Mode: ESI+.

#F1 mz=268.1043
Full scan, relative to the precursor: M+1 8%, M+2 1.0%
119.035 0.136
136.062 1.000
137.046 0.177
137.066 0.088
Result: C10H13N5O4, seen as [M+H]+; assigned to Adenosine, Nc1ncnc2c1ncn2C1OC(CO)C(O)C1O. Class: Purine nucleosides. RT = 101 s Energy setting: 15.
Peaks:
- m/z 119.035 C5H3N4+
- m/z 136.062 C5H6N5+ protonated adenine
- m/z 137.046 C5H5N4O+
Structure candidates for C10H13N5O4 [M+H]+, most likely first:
- 0.92 Adenosine, Nc1ncnc2c1ncn2C1OC(CO)C(O)C1O
- 0.08 something else

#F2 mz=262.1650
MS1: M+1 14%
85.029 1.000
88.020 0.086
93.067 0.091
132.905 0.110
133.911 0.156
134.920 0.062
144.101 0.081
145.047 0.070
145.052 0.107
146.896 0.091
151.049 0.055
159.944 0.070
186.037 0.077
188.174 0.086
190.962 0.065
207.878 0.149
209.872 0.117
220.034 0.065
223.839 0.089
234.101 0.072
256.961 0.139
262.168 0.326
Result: Lipid: CAR 5:0;O (C12H23NO5, [M+H]+). RT = 105 s Energy setting: 15.
Peaks:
- m/z 85.029 C4H5O2+
- m/z 262.168 C12H24NO5+ precursor

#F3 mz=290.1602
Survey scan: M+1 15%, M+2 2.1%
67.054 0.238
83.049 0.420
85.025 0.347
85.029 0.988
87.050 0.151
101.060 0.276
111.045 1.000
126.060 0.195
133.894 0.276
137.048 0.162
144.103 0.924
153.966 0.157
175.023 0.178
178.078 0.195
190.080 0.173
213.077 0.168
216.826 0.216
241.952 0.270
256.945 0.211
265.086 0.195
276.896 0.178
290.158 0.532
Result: Level 3: CAR 6:1;O2 | C13H23NO6 | [M+H]+. The places of the oxygens and of any double bond are not determined. RT = 117 s Energy setting: 15.
Peaks:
- m/z 67.054 C5H7+
- m/z 83.049 C5H7O+
- m/z 85.029 C4H5O2+
- m/z 101.060 C5H9O2+
- m/z 111.045 C6H7O2+
- m/z 137.048 C7H7NO2+•
- m/z 144.103 C7H14NO2+
- m/z 175.023 C6H7O6+
- m/z 213.077 C10H13O5+
- m/z 290.158 C13H24NO6+ precursor

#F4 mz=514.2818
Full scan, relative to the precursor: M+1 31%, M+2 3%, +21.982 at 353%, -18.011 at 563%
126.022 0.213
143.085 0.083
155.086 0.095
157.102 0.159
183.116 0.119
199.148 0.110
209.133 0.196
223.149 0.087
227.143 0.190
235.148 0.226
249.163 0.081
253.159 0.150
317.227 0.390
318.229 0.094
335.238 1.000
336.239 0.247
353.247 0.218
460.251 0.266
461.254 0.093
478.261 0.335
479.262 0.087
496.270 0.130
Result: Ion C26H44NO7S+, likely [M+H]+ of C26H43NO7S; structure open. Class: Steroids and steroid derivatives. RT = 406 s Energy setting: 15.
Peaks:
- m/z 126.022 C2H8NO3S+
- m/z 143.085 C11H11+
- m/z 155.086 C12H11+
- m/z 157.102 C12H13+
- m/z 183.116 C14H15+
- m/z 199.148 C15H19+
- m/z 209.133 C16H17+
- m/z 223.149 C17H19+
- m/z 227.143 C16H19O+
- m/z 253.159 C18H21O+
- m/z 317.227 C24H29+
- m/z 335.238 C24H31O+
- m/z 460.251 C26H38NO4S+
Structure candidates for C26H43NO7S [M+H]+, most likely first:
- 0.50 7-oxo-taurodeoxycholate, CC(CCC(=O)NCCS(=O)(=O)O)C1CCC2C3C(=O)CC4CC(O)CCC4(C)C3CC(O)C12C
- 0.04 CC(CCC(=O)NCCS(=O)(=O)O)C1CCC23C4C(CC(O)C12C)C1(C)CCC(O)CC1CC43O
- 0.46 something else

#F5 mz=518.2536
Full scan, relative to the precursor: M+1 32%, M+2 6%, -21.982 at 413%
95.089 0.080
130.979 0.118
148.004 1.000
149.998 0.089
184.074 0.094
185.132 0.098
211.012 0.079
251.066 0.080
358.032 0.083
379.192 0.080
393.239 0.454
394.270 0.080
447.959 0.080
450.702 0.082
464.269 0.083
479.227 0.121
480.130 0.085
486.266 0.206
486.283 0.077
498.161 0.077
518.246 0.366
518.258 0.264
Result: Composition C26H41NNaO6S+; not identified further. Class: Steroids and steroid derivatives. RT = 414 s Energy setting: 15.
Peaks:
- m/z 130.979 C2H4NaO3S+
- m/z 149.998 C5H5NNaOS+
- m/z 184.074 C10H11NNaO+
- m/z 185.132 C14H17+
- m/z 379.192 C19H32NaO4S+
- m/z 486.283 C26H41NNaO6+
- m/z 518.258 C26H41NNaO6S+ precursor

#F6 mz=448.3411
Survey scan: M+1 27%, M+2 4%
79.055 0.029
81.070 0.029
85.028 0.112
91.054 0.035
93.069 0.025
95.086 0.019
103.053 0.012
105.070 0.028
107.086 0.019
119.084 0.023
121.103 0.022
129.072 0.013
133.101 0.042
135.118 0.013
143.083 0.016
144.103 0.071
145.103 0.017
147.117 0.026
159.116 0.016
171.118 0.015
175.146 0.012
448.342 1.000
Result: Composition C27H46NO4+; not identified further. Class: Fatty Acyls. RT = 489 s Energy setting: 15.
Peaks:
- m/z 79.055 C6H7+
- m/z 81.070 C6H9+
- m/z 85.028 C4H5O2+
- m/z 91.054 C7H7+
- m/z 93.069 C7H9+
- m/z 95.086 C7H11+
- m/z 105.070 C8H9+
- m/z 107.086 C8H11+
- m/z 121.103 C9H13+
- m/z 133.101 C10H13+
- m/z 135.118 C10H15+
- m/z 144.103 C7H14NO2+
- m/z 147.117 C11H15+
- m/z 171.118 C13H15+
- m/z 448.342 C27H46NO4+ precursor

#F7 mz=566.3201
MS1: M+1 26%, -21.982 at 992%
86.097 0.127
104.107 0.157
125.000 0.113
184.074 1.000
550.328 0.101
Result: Composition C28H50NNaO7P+; not identified further. Class: Glycerophospholipids. Another ion of the same compound would help confirm this. RT = 516 s Energy setting: 15.
Peaks:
- m/z 86.097 C5H12N+
- m/z 104.107 C5H14NO+

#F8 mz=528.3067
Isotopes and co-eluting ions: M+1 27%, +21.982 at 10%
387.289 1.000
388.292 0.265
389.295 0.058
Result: Lipid: LPE 22:5 (C27H46NO7P, [M+H]+). RT = 520 s Energy setting: 15.

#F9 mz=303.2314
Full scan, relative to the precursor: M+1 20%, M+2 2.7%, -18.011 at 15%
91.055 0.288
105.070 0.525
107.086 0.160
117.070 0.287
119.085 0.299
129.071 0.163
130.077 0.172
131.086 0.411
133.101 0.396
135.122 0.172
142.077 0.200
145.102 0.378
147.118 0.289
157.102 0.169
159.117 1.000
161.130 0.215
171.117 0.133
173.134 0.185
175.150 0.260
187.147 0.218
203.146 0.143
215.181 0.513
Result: Composition C20H31O2+; not identified further. RT = 532 s Energy setting: 15.
Peaks:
- m/z 91.055 C7H7+
- m/z 105.070 C8H9+
- m/z 107.086 C8H11+
- m/z 117.070 C9H9+
- m/z 119.085 C9H11+
- m/z 129.071 C10H9+
- m/z 131.086 C10H11+
- m/z 133.101 C10H13+
- m/z 142.077 C11H10+•
- m/z 145.102 C11H13+
- m/z 147.118 C11H15+
- m/z 157.102 C12H13+
- m/z 159.117 C12H15+
- m/z 171.117 C13H15+
- m/z 173.134 C13H17+
- m/z 175.150 C13H19+
- m/z 215.181 C16H23+

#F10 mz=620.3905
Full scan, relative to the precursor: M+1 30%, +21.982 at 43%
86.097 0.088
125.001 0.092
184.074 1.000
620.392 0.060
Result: Composition C31H59NO9P+; not identified further. Class: Glycerophospholipids. RT = 563 s Energy setting: 15.
Peaks:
- m/z 86.097 C5H12N+
- m/z 125.001 C2H6O4P+
- m/z 184.074 C5H15NO4P+
- m/z 620.392 C31H59NO9P+ precursor

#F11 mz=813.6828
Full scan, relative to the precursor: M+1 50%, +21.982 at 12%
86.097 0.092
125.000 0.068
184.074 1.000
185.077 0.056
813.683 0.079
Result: SM 42:2;O2, C47H93N2O6P, [M+H]+; sphingomyelin by its class-specific fragments. Only the total of carbons and double bonds is known. RT = 568 s Energy setting: 15.
Peaks:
- m/z 86.097 C5H12N+
- m/z 125.000 C2H6O4P+
- m/z 184.074 C5H15NO4P+
- m/z 813.683 C47H94N2O6P+ precursor

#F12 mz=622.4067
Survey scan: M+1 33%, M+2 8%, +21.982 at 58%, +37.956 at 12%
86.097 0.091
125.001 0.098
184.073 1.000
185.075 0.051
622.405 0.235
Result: Ion C31H61NO9P+, likely [M]+ of C31H61NO9P; structure open. Class: Glycerophospholipids. RT = 589 s Energy setting: 15.
Peaks:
- m/z 86.097 C5H12N+
- m/z 125.001 C2H6O4P+
- m/z 184.073 C5H15NO4P+
- m/z 622.405 C31H61NO9P+ precursor

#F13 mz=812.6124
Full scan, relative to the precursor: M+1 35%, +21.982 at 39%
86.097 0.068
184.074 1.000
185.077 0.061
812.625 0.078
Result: Fragments are those of a phosphatidylcholine. Mass fits PC 38:3, C46H86NO8P, as [M+H]+. RT = 614 s Energy setting: 15.
Peaks:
- m/z 86.097 C5H12N+
- m/z 184.074 C5H15NO4P+
- m/z 812.625 C46H87NO8P+ precursor

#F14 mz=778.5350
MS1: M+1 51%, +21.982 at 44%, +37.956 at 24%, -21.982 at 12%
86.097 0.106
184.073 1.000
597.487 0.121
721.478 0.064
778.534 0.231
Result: Fragments are those of a phosphatidylcholine. Mass fits PC 36:6, C44H76NO8P, as [M+H]+. RT = 690 s Energy setting: 15.
Peaks:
- m/z 86.097 C5H12N+
- m/z 184.073 C5H15NO4P+
- m/z 597.487 C32H70O7P+
- m/z 778.534 C44H77NO8P+ precursor

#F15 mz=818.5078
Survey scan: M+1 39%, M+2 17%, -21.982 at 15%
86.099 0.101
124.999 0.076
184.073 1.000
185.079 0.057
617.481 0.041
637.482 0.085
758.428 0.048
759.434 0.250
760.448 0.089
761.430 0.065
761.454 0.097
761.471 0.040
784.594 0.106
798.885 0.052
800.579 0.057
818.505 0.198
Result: Lipid PC 36:5 (C44H78NO8P, [M+K]+); chains and positions are not fixed. Another ion of the same compound would help confirm this. RT = 719 s Energy setting: 15.
Peaks:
- m/z 761.454 C41H71KO8P+
- m/z 818.505 C44H78KNO8P+ precursor

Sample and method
Instrument: Waters SYNAPT G2-S
